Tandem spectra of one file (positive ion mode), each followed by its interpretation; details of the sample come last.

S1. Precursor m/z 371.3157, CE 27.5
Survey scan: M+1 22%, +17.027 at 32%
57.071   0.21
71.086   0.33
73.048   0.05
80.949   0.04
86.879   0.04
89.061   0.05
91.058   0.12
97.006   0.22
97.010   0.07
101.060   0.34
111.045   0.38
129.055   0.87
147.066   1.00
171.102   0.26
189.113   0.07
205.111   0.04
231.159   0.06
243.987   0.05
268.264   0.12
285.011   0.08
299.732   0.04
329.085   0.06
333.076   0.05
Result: Fragment formulas: 147.066 C6H11O4+, 129.055 C6H9O3+, 111.045 C6H7O2+. Tentative: Di(2-ethylhexyl) adipate (C22H42O4, [M+H]+), CCCCC(CC)COC(=O)CCCCC(=O)OCC(CC)CCCC, or a close isomer. Belongs to Lipids and lipid-like molecules > Fatty Acyls. RT 14.0 min.

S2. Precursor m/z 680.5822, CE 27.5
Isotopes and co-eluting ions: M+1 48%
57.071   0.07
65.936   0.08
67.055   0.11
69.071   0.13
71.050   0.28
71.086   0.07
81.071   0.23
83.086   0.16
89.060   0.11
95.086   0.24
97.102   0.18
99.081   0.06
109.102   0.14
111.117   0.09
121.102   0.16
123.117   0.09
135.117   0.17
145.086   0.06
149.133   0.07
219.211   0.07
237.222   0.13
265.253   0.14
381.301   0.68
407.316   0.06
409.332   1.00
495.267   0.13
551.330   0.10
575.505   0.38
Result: Fragments: 409.332 C25H45O4+, 381.301 C23H41O4+. Lipid: TG 38:2 (C41H74O6, [M+NH4]+). RT 14.0 min.

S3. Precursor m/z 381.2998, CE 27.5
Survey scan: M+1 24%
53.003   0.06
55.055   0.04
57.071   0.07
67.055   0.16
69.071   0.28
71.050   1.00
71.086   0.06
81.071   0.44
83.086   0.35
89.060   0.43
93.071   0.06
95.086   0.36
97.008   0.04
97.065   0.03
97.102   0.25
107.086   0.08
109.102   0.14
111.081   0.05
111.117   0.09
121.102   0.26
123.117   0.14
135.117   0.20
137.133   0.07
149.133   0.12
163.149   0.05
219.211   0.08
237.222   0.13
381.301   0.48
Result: Fragment formulas: 121.102 C9H13+, 95.086 C7H11+, 83.086 C6H11+, 81.071 C6H9+, 71.050 C4H7O+, 69.071 C5H9+. Ion formula C23H41O4+; adduct and structure open. May be an in-source fragment. RT 14.1 min.

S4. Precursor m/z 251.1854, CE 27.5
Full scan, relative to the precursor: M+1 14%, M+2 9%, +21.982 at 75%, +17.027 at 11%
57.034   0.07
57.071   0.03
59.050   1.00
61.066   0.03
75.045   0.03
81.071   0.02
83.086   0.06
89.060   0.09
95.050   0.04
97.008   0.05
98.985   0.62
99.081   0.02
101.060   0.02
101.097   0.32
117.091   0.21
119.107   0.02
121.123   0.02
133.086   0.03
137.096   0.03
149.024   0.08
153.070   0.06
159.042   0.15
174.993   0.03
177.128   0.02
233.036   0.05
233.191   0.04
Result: Assigned ions: 117.091 C6H13O2+, 101.097 C6H13O+, 59.050 C3H7O+. C12H27O5+; most likely C12H26O5 as [M+H]+. No structure assigned. Class: Organooxygen compounds. RT 14.1 min.
Possible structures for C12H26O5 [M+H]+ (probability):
  Tetrapropylene glycol, CC(O)COC(C)COC(C)COC(C)CO 0.31
  1-[2-[2-(2-hydroxypropoxy)propoxy]propoxy]propan-2-ol, CC(O)COCC(C)OCC(C)OCC(C)O 0.06
  3-[3-[3-(3-hydroxypropoxy)propoxy]propoxy]propan-1-ol, OCCCOCCCOCCCOCCCO 0.05
  CC(O)COC(C)COCC(C)OCC(C)O 0.03
  other 0.55

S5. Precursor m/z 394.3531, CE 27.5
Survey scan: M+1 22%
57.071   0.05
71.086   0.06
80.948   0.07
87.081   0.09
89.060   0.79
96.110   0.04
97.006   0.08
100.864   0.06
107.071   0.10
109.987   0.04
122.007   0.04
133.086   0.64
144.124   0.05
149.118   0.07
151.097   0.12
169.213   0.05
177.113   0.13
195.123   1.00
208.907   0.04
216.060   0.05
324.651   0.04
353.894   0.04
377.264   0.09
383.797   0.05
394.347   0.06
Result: Peaks explained: 195.123 C8H19O5+, 151.097 C6H15O4+. C21H48NO5+; most likely C21H44O5 as [M+NH4]+. No structure assigned. RT 14.1 min.
Possible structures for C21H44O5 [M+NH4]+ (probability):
  2-[2-[2-(2-tridecoxyethoxy)ethoxy]ethoxy]ethanol, CCCCCCCCCCCCCOCCOCCOCCOCCO 0.13
  2-[2-[2-(2-tridecan-7-yloxyethoxy)ethoxy]ethoxy]ethanol, CCCCCCC(CCCCCC)OCCOCCOCCOCCO 0.06
  CCCCCCCCCCCC(C)OCCOCCOCCOCCO (in silico) 0.04
  other 0.77

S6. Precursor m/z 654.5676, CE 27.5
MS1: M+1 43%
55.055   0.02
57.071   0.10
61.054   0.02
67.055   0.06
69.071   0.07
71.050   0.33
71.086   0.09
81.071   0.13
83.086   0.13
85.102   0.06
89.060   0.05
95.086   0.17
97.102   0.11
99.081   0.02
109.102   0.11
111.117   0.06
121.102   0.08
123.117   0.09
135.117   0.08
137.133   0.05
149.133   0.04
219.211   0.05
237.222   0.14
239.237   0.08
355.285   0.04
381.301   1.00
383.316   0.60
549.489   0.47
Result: C39H76NO6+; most likely C39H72O6 as [M+NH4]+. No structure assigned. RT 14.1 min.

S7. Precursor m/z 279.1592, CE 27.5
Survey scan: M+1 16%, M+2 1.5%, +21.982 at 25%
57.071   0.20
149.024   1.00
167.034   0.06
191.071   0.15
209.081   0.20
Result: Assigned ions: 209.081 C11H13O4+, 191.071 C11H11O3+, 167.034 C8H7O4+, 149.024 C8H5O3+, 57.071 C4H9+. C16H23O4+; most likely C16H22O4 as [M+H]+. No structure assigned. Class: Benzene and substituted derivatives. RT 14.1 min.
Possible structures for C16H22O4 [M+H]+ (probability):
  2-O-pentan-2-yl 1-O-propyl benzene-1,2-dicarboxylate, CCCOC(=O)c1ccccc1C(=O)OC(C)CCC 0.06
  Dibutyl phthalate, CCCCOC(=O)c1ccccc1C(=O)OCCCC 0.04
  Diisobutyl phthalate, CC(C)COC(=O)c1ccccc1C(=O)OCC(C)C 0.03
  other 0.87

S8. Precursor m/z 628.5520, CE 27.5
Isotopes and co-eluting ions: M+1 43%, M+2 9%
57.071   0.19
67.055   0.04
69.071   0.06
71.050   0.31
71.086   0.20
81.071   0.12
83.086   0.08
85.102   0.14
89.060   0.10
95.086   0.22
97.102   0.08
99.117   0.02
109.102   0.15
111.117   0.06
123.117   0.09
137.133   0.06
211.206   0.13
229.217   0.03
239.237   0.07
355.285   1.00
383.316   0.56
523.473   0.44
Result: C37H74NO6+; most likely C37H70O6 as [M+NH4]+. No structure assigned. Class: Glycerolipids. RT 14.1 min.

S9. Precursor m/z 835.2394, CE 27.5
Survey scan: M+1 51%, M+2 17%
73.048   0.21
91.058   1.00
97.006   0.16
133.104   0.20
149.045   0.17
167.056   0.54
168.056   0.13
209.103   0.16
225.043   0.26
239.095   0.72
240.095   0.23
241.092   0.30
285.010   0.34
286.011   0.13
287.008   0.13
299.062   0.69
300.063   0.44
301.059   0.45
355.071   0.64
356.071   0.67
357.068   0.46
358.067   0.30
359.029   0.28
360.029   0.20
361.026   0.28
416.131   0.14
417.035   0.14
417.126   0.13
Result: Unassigned. RT 14.1 min.

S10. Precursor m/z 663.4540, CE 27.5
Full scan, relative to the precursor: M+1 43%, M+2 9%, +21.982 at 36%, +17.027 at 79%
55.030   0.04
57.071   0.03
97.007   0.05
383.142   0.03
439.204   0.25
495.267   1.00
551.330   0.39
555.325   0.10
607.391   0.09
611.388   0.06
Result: Fragment formulas: 551.330 C34H48O4P+, 495.267 C30H40O4P+, 439.204 C26H32O4P+. Putatively Tris(2,4-di-tert-butylphenyl)phosphate (C42H63O4P, [M+H]+): CC(C)(C)c1ccc(OP(=O)(Oc2ccc(C(C)(C)C)cc2C(C)(C)C)Oc2ccc(C(C)(C)C)cc2C(C)(C)C)c(C(C)(C)C)c1. RT 14.2 min.

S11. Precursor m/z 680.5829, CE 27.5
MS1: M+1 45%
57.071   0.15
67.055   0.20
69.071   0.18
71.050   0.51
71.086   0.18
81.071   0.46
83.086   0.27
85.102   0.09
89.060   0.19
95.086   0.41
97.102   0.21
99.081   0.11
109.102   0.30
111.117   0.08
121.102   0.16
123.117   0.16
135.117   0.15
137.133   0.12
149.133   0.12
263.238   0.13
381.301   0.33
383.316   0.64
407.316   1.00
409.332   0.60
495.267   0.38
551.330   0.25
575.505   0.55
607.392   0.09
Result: Peaks explained: 575.505 C37H67O4+, 409.332 C25H45O4+, 407.316 C25H43O4+, 383.316 C23H43O4+. triacylglycerol; TG 38:2; C41H74O6; [M+NH4]+. Sum composition; the individual chains are not resolved. RT 14.2 min.

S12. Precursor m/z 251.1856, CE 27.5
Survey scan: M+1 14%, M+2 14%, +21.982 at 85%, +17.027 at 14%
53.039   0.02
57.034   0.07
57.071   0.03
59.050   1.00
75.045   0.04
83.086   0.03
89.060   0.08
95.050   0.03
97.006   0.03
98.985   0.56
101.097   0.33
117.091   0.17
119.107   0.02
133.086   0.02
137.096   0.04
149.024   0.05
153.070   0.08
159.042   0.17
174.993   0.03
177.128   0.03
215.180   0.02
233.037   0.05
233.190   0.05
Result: Main product ions: 117.091 C6H13O2+, 101.097 C6H13O+, 89.060 C4H9O2+, 59.050 C3H7O+. C12H27O5+; most likely C12H26O5 as [M+H]+. No structure assigned. Class: Organooxygen compounds. RT 14.2 min.
Possible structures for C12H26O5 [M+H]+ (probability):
  Tetrapropylene glycol, CC(O)COC(C)COC(C)COC(C)CO 0.31
  1-[2-[2-(2-hydroxypropoxy)propoxy]propoxy]propan-2-ol, CC(O)COCC(C)OCC(C)OCC(C)O 0.06
  3-[3-[3-(3-hydroxypropoxy)propoxy]propoxy]propan-1-ol, OCCCOCCCOCCCOCCCO 0.05
  CC(O)COC(C)COCC(C)OCC(C)O 0.03
  other 0.55

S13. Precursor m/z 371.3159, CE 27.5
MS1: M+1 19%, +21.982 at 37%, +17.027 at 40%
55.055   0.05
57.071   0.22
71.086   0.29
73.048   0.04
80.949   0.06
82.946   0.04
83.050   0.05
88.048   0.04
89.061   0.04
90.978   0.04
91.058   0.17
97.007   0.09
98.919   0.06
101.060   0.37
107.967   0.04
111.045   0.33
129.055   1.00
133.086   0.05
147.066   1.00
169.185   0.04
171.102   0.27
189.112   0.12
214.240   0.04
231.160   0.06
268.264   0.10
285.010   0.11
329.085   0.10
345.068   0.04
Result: Assigned ions: 147.066 C6H11O4+, 129.055 C6H9O3+. Tentative: Di(2-ethylhexyl) adipate (C22H42O4, [M+H]+), CCCCC(CC)COC(=O)CCCCC(=O)OCC(CC)CCCC, or a close isomer. Belongs to Lipids and lipid-like molecules / Fatty Acyls. RT 14.3 min.

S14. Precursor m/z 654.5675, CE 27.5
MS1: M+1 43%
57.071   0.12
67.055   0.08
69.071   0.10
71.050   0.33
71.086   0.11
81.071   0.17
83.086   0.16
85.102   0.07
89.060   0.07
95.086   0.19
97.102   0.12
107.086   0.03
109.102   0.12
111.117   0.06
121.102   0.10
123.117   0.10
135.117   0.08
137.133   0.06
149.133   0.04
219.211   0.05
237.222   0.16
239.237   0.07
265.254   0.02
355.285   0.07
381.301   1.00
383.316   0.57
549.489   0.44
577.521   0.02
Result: Main product ions: 549.489 C35H65O4+, 383.316 C23H43O4+, 381.301 C23H41O4+, 71.050 C4H7O+. C39H76NO6+; most likely C39H72O6 as [M+NH4]+. No structure assigned. Class: Glycerolipids. RT 14.3 min.

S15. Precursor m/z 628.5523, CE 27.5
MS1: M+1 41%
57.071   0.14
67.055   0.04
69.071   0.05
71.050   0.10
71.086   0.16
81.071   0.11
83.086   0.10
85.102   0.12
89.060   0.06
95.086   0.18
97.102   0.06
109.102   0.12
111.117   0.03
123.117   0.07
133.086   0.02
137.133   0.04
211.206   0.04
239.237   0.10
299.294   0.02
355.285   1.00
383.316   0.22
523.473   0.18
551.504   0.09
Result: Main product ions: 523.473 C33H63O4+, 383.316 C23H43O4+, 355.285 C21H39O4+, 95.086 C7H11+, 71.086 C5H11+, 57.071 C4H9+. C37H74NO6+; most likely C37H70O6 as [M+NH4]+. No structure assigned. Class: Glycerolipids. RT 14.3 min.

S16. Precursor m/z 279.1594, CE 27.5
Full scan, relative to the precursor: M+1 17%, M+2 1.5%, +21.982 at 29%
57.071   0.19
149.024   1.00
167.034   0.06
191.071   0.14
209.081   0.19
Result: Assigned ions: 209.081 C11H13O4+, 191.071 C11H11O3+, 149.024 C8H5O3+, 57.071 C4H9+. C16H23O4+; most likely C16H22O4 as [M+H]+. No structure assigned. Class: Benzene and substituted derivatives. RT 14.3 min.
Possible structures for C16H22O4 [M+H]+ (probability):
  2-O-pentan-2-yl 1-O-propyl benzene-1,2-dicarboxylate, CCCOC(=O)c1ccccc1C(=O)OC(C)CCC 0.06
  Dibutyl phthalate, CCCCOC(=O)c1ccccc1C(=O)OCCCC 0.04
  Diisobutyl phthalate, CC(C)COC(=O)c1ccccc1C(=O)OCC(C)C 0.03
  other 0.87

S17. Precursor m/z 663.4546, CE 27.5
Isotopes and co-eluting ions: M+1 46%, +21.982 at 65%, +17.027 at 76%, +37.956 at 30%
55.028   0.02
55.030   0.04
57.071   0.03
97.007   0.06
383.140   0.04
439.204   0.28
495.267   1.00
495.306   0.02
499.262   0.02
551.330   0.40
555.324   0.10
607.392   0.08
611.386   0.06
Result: Fragment formulas: 607.392 C38H56O4P+, 551.330 C34H48O4P+, 495.267 C30H40O4P+, 439.204 C26H32O4P+. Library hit: Tris(2,4-di-tert-butylphenyl)phosphate; C42H63O4P; [M+H]+; CC(C)(C)c1ccc(OP(=O)(Oc2ccc(C(C)(C)C)cc2C(C)(C)C)Oc2ccc(C(C)(C)C)cc2C(C)(C)C)c(C(C)(C)C)c1. Class: Organic acids and derivatives / Organic phosphoric acids and derivatives. RT 14.3 min.

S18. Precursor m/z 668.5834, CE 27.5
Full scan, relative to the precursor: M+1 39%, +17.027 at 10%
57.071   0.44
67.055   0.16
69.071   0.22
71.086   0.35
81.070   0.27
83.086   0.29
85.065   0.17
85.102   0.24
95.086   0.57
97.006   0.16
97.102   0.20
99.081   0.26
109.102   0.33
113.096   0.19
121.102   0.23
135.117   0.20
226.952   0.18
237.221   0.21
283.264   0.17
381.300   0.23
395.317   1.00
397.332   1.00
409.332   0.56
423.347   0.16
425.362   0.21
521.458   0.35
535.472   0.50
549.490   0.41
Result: Peaks explained: 397.332 C24H45O4+, 395.317 C24H43O4+, 95.086 C7H11+. Ion formula C40H78NO6+; adduct and structure open. Class: Glycerolipids. RT 14.3 min.

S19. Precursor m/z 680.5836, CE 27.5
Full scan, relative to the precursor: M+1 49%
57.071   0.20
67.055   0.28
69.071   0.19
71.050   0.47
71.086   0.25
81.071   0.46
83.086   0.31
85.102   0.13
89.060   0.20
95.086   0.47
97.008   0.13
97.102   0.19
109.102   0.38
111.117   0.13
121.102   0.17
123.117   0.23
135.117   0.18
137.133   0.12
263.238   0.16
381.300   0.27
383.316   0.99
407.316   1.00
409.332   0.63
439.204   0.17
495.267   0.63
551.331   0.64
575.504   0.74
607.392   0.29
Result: Peaks explained: 407.316 C25H43O4+, 383.316 C23H43O4+. C41H78NO6+; most likely C41H74O6 as [M+NH4]+. No structure assigned. Class: Glycerolipids. RT 14.4 min.

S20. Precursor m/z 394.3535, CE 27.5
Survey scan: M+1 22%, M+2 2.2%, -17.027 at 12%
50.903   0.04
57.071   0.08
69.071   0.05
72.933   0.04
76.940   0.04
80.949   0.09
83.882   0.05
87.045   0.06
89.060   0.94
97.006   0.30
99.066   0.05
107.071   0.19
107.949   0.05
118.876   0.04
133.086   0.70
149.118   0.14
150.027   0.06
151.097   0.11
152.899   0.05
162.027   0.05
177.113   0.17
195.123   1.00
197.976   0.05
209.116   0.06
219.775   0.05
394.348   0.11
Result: Assigned ions: 195.123 C8H19O5+, 149.118 C7H17O3+, 107.071 C4H11O3+. C21H48NO5+; most likely C21H44O5 as [M+NH4]+. No structure assigned. RT 14.4 min.
Possible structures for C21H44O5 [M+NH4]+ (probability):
  2-[2-[2-(2-tridecoxyethoxy)ethoxy]ethoxy]ethanol, CCCCCCCCCCCCCOCCOCCOCCOCCO 0.13
  2-[2-[2-(2-tridecan-7-yloxyethoxy)ethoxy]ethoxy]ethanol, CCCCCCC(CCCCCC)OCCOCCOCCOCCO 0.06
  CCCCCCCCCCCC(C)OCCOCCOCCOCCO (in silico) 0.04
  other 0.77

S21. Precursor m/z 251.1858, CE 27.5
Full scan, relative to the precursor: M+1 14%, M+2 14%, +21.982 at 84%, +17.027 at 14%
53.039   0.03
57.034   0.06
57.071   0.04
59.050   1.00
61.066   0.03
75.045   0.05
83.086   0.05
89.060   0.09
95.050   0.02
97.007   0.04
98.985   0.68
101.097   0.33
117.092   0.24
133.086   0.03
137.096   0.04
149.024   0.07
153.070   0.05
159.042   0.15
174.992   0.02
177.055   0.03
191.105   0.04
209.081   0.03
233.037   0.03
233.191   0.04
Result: C12H27O5+; most likely C12H26O5 as [M+H]+. No structure assigned. Class: Organooxygen compounds. RT 14.4 min.
Possible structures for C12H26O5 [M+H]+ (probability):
  Tetrapropylene glycol, CC(O)COC(C)COC(C)COC(C)CO 0.31
  1-[2-[2-(2-hydroxypropoxy)propoxy]propoxy]propan-2-ol, CC(O)COCC(C)OCC(C)OCC(C)O 0.06
  3-[3-[3-(3-hydroxypropoxy)propoxy]propoxy]propan-1-ol, OCCCOCCCOCCCOCCCO 0.05
  CC(O)COC(C)COCC(C)OCC(C)O 0.03
  other 0.55

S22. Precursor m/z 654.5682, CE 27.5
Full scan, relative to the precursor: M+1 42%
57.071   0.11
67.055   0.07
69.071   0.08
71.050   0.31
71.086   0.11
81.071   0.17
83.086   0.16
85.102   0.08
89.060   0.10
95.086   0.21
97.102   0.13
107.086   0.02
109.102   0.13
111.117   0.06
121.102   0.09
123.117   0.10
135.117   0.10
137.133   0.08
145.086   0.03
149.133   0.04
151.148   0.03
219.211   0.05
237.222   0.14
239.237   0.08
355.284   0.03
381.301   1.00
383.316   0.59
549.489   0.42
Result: Fragments: 383.316 C23H43O4+, 381.301 C23H41O4+. C39H76NO6+; most likely C39H72O6 as [M+NH4]+. No structure assigned. Class: Glycerolipids. RT 14.4 min.

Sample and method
Species: Homo sapiens
Acquired on: Thermo Q Exactive Orbitrap
Preparation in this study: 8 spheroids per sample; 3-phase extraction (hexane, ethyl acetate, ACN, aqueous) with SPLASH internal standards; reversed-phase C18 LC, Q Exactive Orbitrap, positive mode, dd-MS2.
This injection: treatment: adipogenic differentiation cocktail; method: hexane phase; reversed phase C18; positive mode; strain: TERT-hWA; time: day 19; material: Adipocyte spheroids; extract: hexane phase
Dataset: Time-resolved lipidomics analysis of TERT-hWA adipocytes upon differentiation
